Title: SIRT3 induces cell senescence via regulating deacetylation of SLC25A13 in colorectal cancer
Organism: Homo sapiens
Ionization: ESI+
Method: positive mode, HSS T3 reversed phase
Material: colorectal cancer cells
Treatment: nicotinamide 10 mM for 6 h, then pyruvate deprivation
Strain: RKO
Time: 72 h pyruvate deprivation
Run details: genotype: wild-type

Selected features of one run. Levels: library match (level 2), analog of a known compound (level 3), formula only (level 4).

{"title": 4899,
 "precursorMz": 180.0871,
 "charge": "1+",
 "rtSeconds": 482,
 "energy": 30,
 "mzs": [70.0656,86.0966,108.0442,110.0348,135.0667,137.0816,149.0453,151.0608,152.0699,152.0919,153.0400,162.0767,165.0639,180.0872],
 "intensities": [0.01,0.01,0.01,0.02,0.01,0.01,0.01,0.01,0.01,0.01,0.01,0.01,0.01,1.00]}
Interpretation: The ion is C7H10N5O+. Estimated probability 0.93.
Peak assignments: 70.0656: C4H8N+; 110.0348: C4H4N3O+; 135.0667: C6H7N4+; 137.0816: C6H9N4+; 149.0453: C6H5N4O+; 151.0608: C6H7N4O+; 152.0699: C6H8N4O+•; 162.0767: C7H8N5+; 165.0639: C6H7N5O+•; 180.0872: C7H10N5O+ (precursor)

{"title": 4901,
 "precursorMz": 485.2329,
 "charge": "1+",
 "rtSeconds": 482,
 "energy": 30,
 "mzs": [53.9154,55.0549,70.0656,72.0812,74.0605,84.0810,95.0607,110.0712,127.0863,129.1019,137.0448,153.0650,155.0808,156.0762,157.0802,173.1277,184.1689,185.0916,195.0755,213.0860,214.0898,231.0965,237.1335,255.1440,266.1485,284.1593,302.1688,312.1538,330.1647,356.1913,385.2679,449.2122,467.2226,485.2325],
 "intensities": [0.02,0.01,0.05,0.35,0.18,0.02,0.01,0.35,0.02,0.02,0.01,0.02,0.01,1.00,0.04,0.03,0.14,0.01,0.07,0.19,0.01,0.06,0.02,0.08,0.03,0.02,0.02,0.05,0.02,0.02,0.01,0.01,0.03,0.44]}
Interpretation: Likely formula C20H32N6O8 ([M+H]+, ion C20H33N6O8+). Estimated probability 0.96.
Peak assignments: 70.0656: C4H8N+; 72.0812: C4H10N+; 74.0605: C3H8NO+; 110.0712: C5H8N3+; 156.0762: C6H10N3O2+; 184.1689: C11H22NO+; 195.0755: C9H11N2O3+; 213.0860: C9H13N2O4+; 231.0965: C9H15N2O5+; 485.2325: C20H33N6O8+ (precursor)

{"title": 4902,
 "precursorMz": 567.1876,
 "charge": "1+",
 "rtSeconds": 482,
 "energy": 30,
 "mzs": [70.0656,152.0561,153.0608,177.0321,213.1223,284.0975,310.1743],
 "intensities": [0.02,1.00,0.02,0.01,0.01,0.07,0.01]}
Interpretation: The ion is C20H27N10O10+. Estimated probability 0.94.
Peak assignments: 284.0975: C9H18NO9+
Ranked candidates for C10H13N5O5 [2M+H]+: 0.26 Guanosine, Nc1nc2c(ncn2C2OC(CO)C(O)C2O)c(=O)[nH]1; 0.05 Crotonoside, Nc1nc(O)nc2c1ncn2C1OC(CO)C(O)C1O; 0.04 9-pentofuranosyl-9H-purin-6-amine 1-oxide, N=c1c2ncn(C3OC(CO)C(O)C3O)c2ncn1O; 0.65 something else

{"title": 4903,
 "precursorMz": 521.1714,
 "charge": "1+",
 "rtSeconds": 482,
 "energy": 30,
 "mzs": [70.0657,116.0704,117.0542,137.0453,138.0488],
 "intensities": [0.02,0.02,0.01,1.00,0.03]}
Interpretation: Not annotated.

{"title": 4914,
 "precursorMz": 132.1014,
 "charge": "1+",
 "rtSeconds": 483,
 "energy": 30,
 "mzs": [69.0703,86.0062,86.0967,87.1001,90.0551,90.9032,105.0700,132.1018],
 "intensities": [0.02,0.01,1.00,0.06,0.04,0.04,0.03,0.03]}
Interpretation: Likely formula C6H13NO2 ([M+H]+, ion C6H14NO2+). Estimated probability 0.99.
Peak assignments: 86.0967: C5H12N+; 90.0551: C3H8NO2+; 132.1018: C6H14NO2+ (precursor)
Ranked candidates for C6H13NO2 [M+H]+: 0.10 2-(propylamino)propanoic acid, CCCNC(C)C(=O)O; 0.09 Leucine, CC(C)CC(N)C(=O)O; 0.81 something else

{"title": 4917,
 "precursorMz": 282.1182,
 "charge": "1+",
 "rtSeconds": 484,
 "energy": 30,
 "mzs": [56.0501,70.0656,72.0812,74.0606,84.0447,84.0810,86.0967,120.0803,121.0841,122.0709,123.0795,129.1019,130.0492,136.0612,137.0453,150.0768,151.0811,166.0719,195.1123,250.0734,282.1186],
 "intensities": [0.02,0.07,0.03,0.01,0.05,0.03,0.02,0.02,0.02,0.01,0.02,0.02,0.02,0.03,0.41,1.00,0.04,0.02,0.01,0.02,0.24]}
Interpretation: The ion is C11H16N5O4+. Class: Purine nucleosides. Estimated probability 1.00.
Peak assignments: 70.0656: C4H8N+; 84.0447: C4H6NO+; 137.0453: C5H5N4O+; 150.0768: C6H8N5+; 282.1186: C11H16N5O4+ (precursor)

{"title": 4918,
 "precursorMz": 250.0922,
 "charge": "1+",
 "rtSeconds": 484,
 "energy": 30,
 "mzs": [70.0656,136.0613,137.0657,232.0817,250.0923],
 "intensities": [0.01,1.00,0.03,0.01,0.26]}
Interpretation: The ion is C10H12N5O3+. Estimated probability 1.00.
Peak assignments: 136.0613: C5H6N5+; 250.0923: C10H12N5O3+ (precursor)
Ranked candidates: 0.30 Adenosine, Nc1ncnc2c1ncn2C1OC(CO)C(O)C1O as [M+H-H2O]+; 0.07 Nc1ncnc2c1ncn2C1OC(CO)=CC1O as [M+H]+; 0.05 5-(6-aminopurin-9-yl)-3-hydroxyoxolane-2-carbaldehyde, Nc1ncnc2c1ncn2C1CC(O)C(C=O)O1 as [M+H]+; 0.58 something else

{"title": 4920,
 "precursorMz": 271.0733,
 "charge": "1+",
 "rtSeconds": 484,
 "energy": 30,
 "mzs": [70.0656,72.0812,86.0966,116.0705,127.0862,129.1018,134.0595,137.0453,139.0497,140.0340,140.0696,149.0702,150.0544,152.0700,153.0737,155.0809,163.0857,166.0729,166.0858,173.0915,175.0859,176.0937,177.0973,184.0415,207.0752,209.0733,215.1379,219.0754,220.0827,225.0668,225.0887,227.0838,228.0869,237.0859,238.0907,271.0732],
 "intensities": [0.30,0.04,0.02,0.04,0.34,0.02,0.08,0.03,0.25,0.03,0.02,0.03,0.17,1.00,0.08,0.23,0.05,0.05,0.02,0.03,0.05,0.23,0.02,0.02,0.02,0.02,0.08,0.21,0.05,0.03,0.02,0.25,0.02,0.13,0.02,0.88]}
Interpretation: Ion formula probably C11H15N2O4S+. Estimated probability 0.77.
Peak assignments: 70.0656: C4H8N+; 72.0812: C4H10N+; 127.0862: C6H11N2O+; 134.0595: C8H8NO+; 139.0497: C6H7N2O2+; 150.0544: C8H8NO2+; 152.0700: C8H10NO2+; 155.0809: C7H11N2O2+; 163.0857: C9H11N2O+; 175.0859: C10H11N2O+; 176.0937: C10H12N2O+•; 219.0754: C11H11N2O3+; 227.0838: C10H15N2O2S+; 237.0859: C11H13N2O4+; 271.0732: C11H15N2O4S+ (precursor)
Ranked candidates for C11H14N2O4S [M+H]+: 0.35 Cc1ncc(CO)c(C2NC(C(=O)O)CS2)c1O; 0.05 Cc1ncc(CO)c(C=NC(CS)C(=O)O)c1O (in silico); 0.60 something else

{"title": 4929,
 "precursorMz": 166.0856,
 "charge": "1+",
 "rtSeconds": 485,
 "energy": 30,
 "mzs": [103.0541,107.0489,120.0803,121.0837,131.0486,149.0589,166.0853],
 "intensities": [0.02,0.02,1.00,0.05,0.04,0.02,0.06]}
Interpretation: Putatively Phenylalanine (C9H11NO2, [M+H]+): C(N)(Cc1ccccc1)C(=O)O.
Peak assignments: 103.0541: C8H7+; 107.0489: C7H7O+; 120.0803: C8H10N+; 131.0486: C9H7O+; 149.0589: C9H9O2+; 166.0853: C9H12NO2+ (precursor)

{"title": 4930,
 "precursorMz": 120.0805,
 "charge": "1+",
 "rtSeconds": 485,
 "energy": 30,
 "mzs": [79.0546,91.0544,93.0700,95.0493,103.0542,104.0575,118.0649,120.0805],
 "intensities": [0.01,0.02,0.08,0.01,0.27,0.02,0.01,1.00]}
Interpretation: The ion is C8H10N+. Possibly formed in the source. Estimated probability 1.00. May be an in-source fragment of 4929.
Peak assignments: 91.0544: C7H7+; 93.0700: C7H9+; 103.0542: C8H7+; 120.0805: C8H10N+ (precursor)

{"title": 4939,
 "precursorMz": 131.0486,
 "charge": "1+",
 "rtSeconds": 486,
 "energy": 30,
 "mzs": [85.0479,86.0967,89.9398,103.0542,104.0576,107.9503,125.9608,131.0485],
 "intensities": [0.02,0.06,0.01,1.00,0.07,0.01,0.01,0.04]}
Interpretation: The ion is C9H7O+. Estimated probability 1.00.
Peak assignments: 103.0542: C8H7+; 131.0485: C9H7O+ (precursor)
Ranked candidates for C9H8O2 [M+H-H2O]+: 0.30 Cinnamic acid, O=C(O)C=Cc1ccccc1; 0.70 something else

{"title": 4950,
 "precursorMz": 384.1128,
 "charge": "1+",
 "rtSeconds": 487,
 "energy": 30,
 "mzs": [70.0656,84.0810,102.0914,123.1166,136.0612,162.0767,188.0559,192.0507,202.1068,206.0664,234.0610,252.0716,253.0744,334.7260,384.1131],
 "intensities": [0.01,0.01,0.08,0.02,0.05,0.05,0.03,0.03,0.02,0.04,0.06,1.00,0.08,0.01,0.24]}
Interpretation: S-N6-succinyladenosine, C14H17N5O8, [M+H]+, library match (level 2). SMILES O=C(O)CC(Nc1ncnc2c1ncn2C1OC(CO)C(O)C1O)C(=O)O

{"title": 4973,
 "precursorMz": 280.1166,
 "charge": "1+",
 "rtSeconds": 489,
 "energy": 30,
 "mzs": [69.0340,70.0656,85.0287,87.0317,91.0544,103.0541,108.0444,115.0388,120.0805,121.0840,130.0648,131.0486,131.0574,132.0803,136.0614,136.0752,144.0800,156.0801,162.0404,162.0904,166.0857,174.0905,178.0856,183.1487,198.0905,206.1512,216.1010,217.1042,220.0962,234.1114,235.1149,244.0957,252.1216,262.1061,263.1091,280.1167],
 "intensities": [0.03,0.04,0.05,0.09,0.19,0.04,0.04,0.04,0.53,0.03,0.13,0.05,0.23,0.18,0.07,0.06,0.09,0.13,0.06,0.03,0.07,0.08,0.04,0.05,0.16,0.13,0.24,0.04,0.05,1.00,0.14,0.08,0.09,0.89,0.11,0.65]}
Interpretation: The ion is C14H18NO5+. Estimated probability 0.99.
Peak assignments: 85.0287: C4H5O2+; 91.0544: C7H7+; 120.0805: C8H10N+; 130.0648: C9H8N+; 131.0486: C9H7O+; 132.0803: C9H10N+; 136.0752: C8H10NO+; 144.0800: C10H10N+; 156.0801: C11H10N+; 162.0404: C5H8NO5+; 166.0857: C9H12NO2+; 174.0905: C11H12NO+; 178.0856: C10H12NO2+; 198.0905: C13H12NO+; 216.1010: C13H14NO2+; 220.0962: C12H14NO3+; 234.1114: C13H16NO3+; 244.0957: C14H14NO3+; 280.1167: C14H18NO5+ (precursor)

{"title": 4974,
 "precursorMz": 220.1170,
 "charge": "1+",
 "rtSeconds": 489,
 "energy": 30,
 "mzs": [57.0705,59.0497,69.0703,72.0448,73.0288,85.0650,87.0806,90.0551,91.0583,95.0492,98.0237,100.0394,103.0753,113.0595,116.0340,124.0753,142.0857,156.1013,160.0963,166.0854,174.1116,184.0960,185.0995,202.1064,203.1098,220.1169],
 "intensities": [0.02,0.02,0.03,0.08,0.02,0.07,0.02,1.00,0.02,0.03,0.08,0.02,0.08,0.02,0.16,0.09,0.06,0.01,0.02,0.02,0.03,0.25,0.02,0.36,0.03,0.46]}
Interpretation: Level 2: pantothenic acid | C9H17NO5 | [M+H]+ | CC(C)(CO)C(O)C(=O)NCCC(=O)O Isomers are not excluded.
Peak assignments: 57.0705: C4H9+; 59.0497: C3H7O+; 69.0703: C5H9+; 72.0448: C3H6NO+; 73.0288: C3H5O2+; 85.0650: C5H9O+; 87.0806: C5H11O+; 90.0551: C3H8NO2+; 95.0492: C6H7O+; 98.0237: C4H4NO2+; 100.0394: C4H6NO2+; 103.0753: C5H11O2+; 113.0595: C6H9O2+; 116.0340: C4H6NO3+; 124.0753: C7H10NO+; 142.0857: C7H12NO2+; 156.1013: C8H14NO2+; 160.0963: C7H14NO3+; 166.0854: C9H12NO2+; 174.1116: C8H16NO3+; 184.0960: C9H14NO3+; 202.1064: C9H16NO4+; 220.1169: C9H18NO5+ (precursor)

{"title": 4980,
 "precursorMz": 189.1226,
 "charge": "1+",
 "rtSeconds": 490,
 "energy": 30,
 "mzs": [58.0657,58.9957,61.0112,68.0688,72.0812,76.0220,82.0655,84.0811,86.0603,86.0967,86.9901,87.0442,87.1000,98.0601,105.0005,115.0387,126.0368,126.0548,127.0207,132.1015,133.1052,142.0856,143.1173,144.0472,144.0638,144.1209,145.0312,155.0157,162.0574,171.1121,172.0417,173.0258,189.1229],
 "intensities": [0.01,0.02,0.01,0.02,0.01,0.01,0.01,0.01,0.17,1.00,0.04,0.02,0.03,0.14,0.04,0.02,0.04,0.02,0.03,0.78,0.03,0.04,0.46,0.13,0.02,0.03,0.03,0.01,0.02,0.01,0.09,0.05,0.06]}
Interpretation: The ion is C8H17N2O3+. Class: Carboxylic acids and derivatives. Estimated probability 1.00.
Peak assignments: 86.0603: C4H8NO+; 86.0967: C5H12N+; 98.0601: C5H8NO+; 132.1015: C6H14NO2+; 142.0856: C7H12NO2+; 143.1173: C7H15N2O+; 189.1229: C8H17N2O3+ (precursor)

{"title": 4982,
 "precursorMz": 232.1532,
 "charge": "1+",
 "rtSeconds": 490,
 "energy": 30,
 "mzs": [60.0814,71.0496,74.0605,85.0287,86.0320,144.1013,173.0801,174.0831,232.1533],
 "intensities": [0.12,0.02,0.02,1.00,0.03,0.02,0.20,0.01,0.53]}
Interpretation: [M+H]+ of CAR 4:0, C11H21NO4; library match, given at the level the spectrum supports.
Peak assignments: 60.0814: C3H10N+; 71.0496: C4H7O+; 85.0287: C4H5O2+; 144.1013: C7H14NO2+; 173.0801: C8H13O4+; 232.1533: C11H22NO4+ (precursor)

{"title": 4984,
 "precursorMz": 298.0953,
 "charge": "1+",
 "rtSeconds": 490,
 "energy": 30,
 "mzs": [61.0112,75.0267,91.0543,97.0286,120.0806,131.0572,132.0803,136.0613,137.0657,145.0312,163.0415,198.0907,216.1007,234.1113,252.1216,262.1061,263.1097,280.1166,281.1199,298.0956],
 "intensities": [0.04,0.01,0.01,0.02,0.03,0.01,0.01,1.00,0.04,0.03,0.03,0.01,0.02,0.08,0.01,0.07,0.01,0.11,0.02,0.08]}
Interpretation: Neutral formula C11H15N5O3S ([M+H]+); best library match 5'-methylthioadenosine, SMILES CSCC1OC(n2cnc3c(N)ncnc32)C(O)C1O.
Peak assignments: 61.0112: C2H5S+; 75.0267: C3H7S+; 97.0286: C5H5O2+; 136.0613: C5H6N5+ protonated adenine; 145.0312: C6H9O2S+; 163.0415: C6H11O3S+; 298.0956: C11H16N5O3S+ (precursor)

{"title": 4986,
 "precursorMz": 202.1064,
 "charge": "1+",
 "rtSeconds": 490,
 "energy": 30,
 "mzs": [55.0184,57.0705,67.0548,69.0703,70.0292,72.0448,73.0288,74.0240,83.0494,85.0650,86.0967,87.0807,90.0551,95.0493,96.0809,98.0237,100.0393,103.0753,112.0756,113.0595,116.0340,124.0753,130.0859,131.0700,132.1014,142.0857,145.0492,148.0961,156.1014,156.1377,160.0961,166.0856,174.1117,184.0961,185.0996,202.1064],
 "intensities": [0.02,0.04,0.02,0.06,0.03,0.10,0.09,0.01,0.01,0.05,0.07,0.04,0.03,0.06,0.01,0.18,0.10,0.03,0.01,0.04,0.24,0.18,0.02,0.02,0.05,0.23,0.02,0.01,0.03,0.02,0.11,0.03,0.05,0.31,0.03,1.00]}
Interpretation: The ion is C9H16NO4+. Estimated probability 1.00.
Peak assignments: 55.0184: C3H3O+; 57.0705: C4H9+; 67.0548: C5H7+; 69.0703: C5H9+; 70.0292: C3H4NO+; 72.0448: C3H6NO+; 73.0288: C3H5O2+; 83.0494: C5H7O+; 85.0650: C5H9O+; 86.0967: C5H12N+; 87.0807: C5H11O+; 90.0551: C3H8NO2+; 95.0493: C6H7O+; 98.0237: C4H4NO2+; 100.0393: C4H6NO2+; 103.0753: C5H11O2+; 113.0595: C6H9O2+; 116.0340: C4H6NO3+; 124.0753: C7H10NO+; 130.0859: C6H12NO2+; 131.0700: C6H11O3+; 132.1014: C6H14NO2+; 142.0857: C7H12NO2+; 145.0492: C6H9O4+; 148.0961: C6H14NO3+; 156.1014: C8H14NO2+; 160.0961: C7H14NO3+; 166.0856: C9H12NO2+; 174.1117: C8H16NO3+; 184.0961: C9H14NO3+; 202.1064: C9H16NO4+ (precursor)
